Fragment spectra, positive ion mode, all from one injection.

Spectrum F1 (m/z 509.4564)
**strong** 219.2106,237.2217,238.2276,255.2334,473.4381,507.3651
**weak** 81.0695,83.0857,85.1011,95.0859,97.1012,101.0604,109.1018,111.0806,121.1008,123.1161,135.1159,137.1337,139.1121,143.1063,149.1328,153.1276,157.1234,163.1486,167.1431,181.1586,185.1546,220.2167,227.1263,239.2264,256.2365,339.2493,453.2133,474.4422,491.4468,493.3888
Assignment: The ion is C32H61O4+. Confidence 1.00. tR 9.8 min.
Peak formulas, by exact mass: 81.0695 C6H9+; 83.0857 C6H11+; 95.0859 C7H11+; 97.1012 C7H13+; 109.1018 C8H13+; 111.0806 C7H11O+; 121.1008 C9H13+; 123.1161 C9H15+; 135.1159 C10H15+; 139.1121 C9H15O+; 143.1063 C8H15O2+; 149.1328 C11H17+; 153.1276 C10H17O+; 163.1486 C12H19+; 167.1431 C11H19O+; 185.1546 C11H21O2+; 219.2106 C16H27+; 237.2217 C16H29O+; 491.4468 C32H59O3+ (H2O lost)

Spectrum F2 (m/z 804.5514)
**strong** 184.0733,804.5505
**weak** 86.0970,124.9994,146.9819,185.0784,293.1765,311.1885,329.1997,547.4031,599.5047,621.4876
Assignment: Lipid PC 38:7 (C46H78NO8P, [M+H]+); chains and positions are not fixed. Confidence 0.94. tR 9.8 min.
Peak formulas, by exact mass: 86.0970 C5H12N+; 124.9994 C2H6O4P+; 184.0733 C5H15NO4P+; 804.5505 C46H79NO8P+ (precursor)

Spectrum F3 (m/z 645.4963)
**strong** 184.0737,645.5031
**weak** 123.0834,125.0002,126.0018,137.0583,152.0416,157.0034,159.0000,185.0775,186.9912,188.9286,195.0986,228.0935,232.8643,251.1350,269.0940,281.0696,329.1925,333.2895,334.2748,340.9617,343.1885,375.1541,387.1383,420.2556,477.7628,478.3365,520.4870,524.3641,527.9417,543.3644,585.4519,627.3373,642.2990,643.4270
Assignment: sphingomyelin; SM 30:2;O2; C35H69N2O6P; [M+H]+. tR 9.9 min.
Peak formulas, by exact mass: 125.0002 C2H6O4P+; 184.0737 C5H15NO4P+; 333.2895 C21H37N2O+; 645.5031 C35H70N2O6P+ (precursor)

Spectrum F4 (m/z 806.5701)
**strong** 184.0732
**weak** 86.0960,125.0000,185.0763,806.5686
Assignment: Lipid: PC 38:6 (C46H80NO8P, [M+H]+). tR 9.9 min.
Peak formulas, by exact mass: 125.0000 C2H6O4P+; 184.0732 C5H15NO4P+; 806.5686 C46H81NO8P+ (precursor)

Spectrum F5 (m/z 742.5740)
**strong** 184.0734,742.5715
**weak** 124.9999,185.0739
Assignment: [M+H]+ of PC O-34:3, C42H80NO7P (rule-based lipid annotation). Sum composition; the individual chains are not resolved. tR 10.0 min.
Peak formulas, by exact mass: 184.0734 C5H15NO4P+; 742.5715 C42H81NO7P+ (precursor)

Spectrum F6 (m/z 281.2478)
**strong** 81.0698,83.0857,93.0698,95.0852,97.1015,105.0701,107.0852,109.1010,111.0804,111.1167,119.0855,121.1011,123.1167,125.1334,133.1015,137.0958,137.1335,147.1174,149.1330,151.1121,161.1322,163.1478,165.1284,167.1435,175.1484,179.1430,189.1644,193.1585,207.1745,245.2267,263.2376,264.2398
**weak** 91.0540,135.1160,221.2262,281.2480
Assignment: Ion C18H33O2+, likely [M+H]+ of C18H32O2; structure open. Confidence 0.84. tR 10.1 min.
Peak formulas, by exact mass: 81.0698 C6H9+; 83.0857 C6H11+; 91.0540 C7H7+; 93.0698 C7H9+; 95.0852 C7H11+; 97.1015 C7H13+; 105.0701 C8H9+; 107.0852 C8H11+; 109.1010 C8H13+; 111.0804 C7H11O+; 111.1167 C8H15+; 119.0855 C9H11+; 121.1011 C9H13+; 123.1167 C9H15+; 125.1334 C9H17+; 133.1015 C10H13+; 135.1160 C10H15+; 137.0958 C9H13O+; 147.1174 C11H15+; 149.1330 C11H17+; 151.1121 C10H15O+; 163.1478 C12H19+; 165.1284 C11H17O+; 167.1435 C11H19O+; 179.1430 C12H19O+; 193.1585 C13H21O+ (C5H12O lost); 207.1745 C14H23O+ (C4H10O lost); 221.2262 C16H29+ (C2H4O2 lost); 245.2267 C18H29+ (2 H2O lost); 263.2376 C18H31O+ (H2O lost); 281.2480 C18H33O2+ (precursor)

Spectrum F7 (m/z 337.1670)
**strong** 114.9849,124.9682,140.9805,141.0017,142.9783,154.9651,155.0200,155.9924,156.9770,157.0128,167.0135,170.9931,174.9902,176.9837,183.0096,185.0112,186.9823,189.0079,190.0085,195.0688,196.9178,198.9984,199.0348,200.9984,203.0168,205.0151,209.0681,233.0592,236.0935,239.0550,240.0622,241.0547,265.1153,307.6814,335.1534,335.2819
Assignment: Not annotated. tR 10.2 min.

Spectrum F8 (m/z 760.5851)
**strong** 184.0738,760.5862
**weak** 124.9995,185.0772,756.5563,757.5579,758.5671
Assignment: [M+H]+ of PC 34:1, C42H82NO8P (rule-based lipid annotation). Sum composition; the individual chains are not resolved. tR 10.2 min.
Peak formulas, by exact mass: 124.9995 C2H6O4P+; 184.0738 C5H15NO4P+; 760.5862 C42H83NO8P+ (precursor)

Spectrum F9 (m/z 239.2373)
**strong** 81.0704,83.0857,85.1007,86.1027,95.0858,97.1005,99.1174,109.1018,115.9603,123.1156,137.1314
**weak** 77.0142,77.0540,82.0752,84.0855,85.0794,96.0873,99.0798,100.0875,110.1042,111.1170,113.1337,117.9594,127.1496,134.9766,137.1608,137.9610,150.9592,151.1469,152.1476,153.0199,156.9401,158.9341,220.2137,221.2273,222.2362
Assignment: The ion is C16H31O+. Likely class: Fatty Acyls. Confidence 1.00. tR 10.5 min.
Peak formulas, by exact mass: 81.0704 C6H9+; 83.0857 C6H11+; 85.1007 C6H13+; 95.0858 C7H11+; 97.1005 C7H13+; 99.0798 C6H11O+; 99.1174 C7H15+; 109.1018 C8H13+; 111.1170 C8H15+; 221.2273 C16H29+ (H2O lost)

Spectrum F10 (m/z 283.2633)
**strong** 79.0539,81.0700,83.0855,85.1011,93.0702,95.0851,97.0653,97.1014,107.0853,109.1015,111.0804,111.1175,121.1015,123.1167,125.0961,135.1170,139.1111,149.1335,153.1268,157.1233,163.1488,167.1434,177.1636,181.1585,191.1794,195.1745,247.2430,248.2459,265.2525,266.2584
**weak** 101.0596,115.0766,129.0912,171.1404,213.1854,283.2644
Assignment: The ion is C18H35O2+. Confidence 1.00. tR 10.7 min.
Peak formulas, by exact mass: 79.0539 C6H7+; 81.0700 C6H9+; 83.0855 C6H11+; 85.1011 C6H13+; 93.0702 C7H9+; 95.0851 C7H11+; 97.0653 C6H9O+; 97.1014 C7H13+; 101.0596 C5H9O2+; 107.0853 C8H11+; 109.1015 C8H13+; 111.0804 C7H11O+; 111.1175 C8H15+; 121.1015 C9H13+; 123.1167 C9H15+; 125.0961 C8H13O+; 129.0912 C7H13O2+; 135.1170 C10H15+; 139.1111 C9H15O+; 153.1268 C10H17O+; 157.1233 C9H17O2+; 167.1434 C11H19O+; 181.1585 C12H21O+; 195.1745 C13H23O+ (C5H12O lost); 213.1854 C13H25O2+ (C5H10 lost); 247.2430 C18H31+ (2 H2O lost); 265.2525 C18H33O+ (H2O lost); 283.2644 C18H35O2+ (precursor)

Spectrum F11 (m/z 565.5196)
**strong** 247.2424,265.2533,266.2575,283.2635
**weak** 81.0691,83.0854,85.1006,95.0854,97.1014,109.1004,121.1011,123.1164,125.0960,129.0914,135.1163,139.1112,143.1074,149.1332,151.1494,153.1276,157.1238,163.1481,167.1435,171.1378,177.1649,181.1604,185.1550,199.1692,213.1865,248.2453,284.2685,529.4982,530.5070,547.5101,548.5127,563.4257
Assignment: The ion is C36H69O4+. Likely class: Fatty Acyls. Confidence 1.00. tR 10.8 min.
Peak formulas, by exact mass: 81.0691 C6H9+; 83.0854 C6H11+; 85.1006 C6H13+; 95.0854 C7H11+; 97.1014 C7H13+; 121.1011 C9H13+; 123.1164 C9H15+; 125.0960 C8H13O+; 135.1163 C10H15+; 139.1112 C9H15O+; 143.1074 C8H15O2+; 149.1332 C11H17+; 153.1276 C10H17O+; 163.1481 C12H19+; 167.1435 C11H19O+; 171.1378 C10H19O2+; 199.1692 C12H23O2+; 247.2424 C18H31+; 265.2533 C18H33O+; 283.2635 C18H35O2+; 529.4982 C36H65O2+ (2 H2O lost); 547.5101 C36H67O3+ (H2O lost)

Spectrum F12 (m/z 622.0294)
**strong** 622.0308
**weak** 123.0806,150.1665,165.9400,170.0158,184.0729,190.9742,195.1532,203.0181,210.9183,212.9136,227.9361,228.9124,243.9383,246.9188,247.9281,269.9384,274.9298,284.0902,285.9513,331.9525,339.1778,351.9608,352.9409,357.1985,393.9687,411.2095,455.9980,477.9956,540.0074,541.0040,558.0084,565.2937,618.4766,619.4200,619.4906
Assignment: Not annotated. tR 10.8 min.

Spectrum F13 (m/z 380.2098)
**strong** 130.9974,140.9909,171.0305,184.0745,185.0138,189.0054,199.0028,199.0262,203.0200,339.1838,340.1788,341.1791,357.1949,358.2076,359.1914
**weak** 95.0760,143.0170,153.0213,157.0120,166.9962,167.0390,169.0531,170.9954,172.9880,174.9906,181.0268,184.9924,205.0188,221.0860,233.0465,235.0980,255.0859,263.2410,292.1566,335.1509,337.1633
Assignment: Unassigned. tR 10.8 min.

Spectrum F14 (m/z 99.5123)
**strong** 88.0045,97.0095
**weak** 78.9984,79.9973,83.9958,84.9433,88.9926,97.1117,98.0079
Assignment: No annotation. tR 10.8 min.

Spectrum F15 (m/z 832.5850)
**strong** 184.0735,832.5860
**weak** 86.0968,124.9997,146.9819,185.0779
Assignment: Ion C48H83NO8P+, likely [M+H]+ of C48H82NO8P; structure open. Likely class: Glycerophospholipids. Confidence 0.99. tR 11.1 min.
Peak formulas, by exact mass: 124.9997 C2H6O4P+; 184.0735 C5H15NO4P+; 832.5860 C48H83NO8P+ (precursor)

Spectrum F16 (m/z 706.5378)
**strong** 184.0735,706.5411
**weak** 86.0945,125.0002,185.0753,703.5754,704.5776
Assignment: Lipid: PC 30:0 (C38H76NO8P, [M+H]+). tR 11.1 min.
Peak formulas, by exact mass: 125.0002 C2H6O4P+; 184.0735 C5H15NO4P+; 706.5411 C38H77NO8P+ (precursor)

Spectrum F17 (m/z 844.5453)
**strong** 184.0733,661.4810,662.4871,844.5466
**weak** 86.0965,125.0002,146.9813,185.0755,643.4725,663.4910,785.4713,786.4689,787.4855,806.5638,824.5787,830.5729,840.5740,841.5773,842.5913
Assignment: The ion is C46H80NNaO9P+. Likely class: Glycerophospholipids. This ion alone may not settle the call. Confidence 0.93. tR 11.4 min.
Peak formulas, by exact mass: 86.0965 C5H12N+; 146.9813 C2H5NaO4P+; 663.4910 C43H68O3P+; 785.4713 C43H71NaO9P+ (C3H9N lost); 786.4689 C42H70NNaO9P+ (C4H10 lost); 844.5466 C46H80NNaO9P+ (precursor)

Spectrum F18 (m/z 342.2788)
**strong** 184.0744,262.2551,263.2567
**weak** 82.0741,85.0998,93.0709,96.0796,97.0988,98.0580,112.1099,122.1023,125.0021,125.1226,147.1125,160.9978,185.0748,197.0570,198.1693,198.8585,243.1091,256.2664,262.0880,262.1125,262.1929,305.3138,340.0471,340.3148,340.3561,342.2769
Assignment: Not annotated. tR 11.7 min.

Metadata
Organism or sample type: Homo sapiens
Acquired on: maXis 4G
Preparation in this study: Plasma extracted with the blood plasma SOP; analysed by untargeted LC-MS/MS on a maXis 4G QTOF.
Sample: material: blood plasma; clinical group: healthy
Project: Nobel twin study blood plasma
Accession: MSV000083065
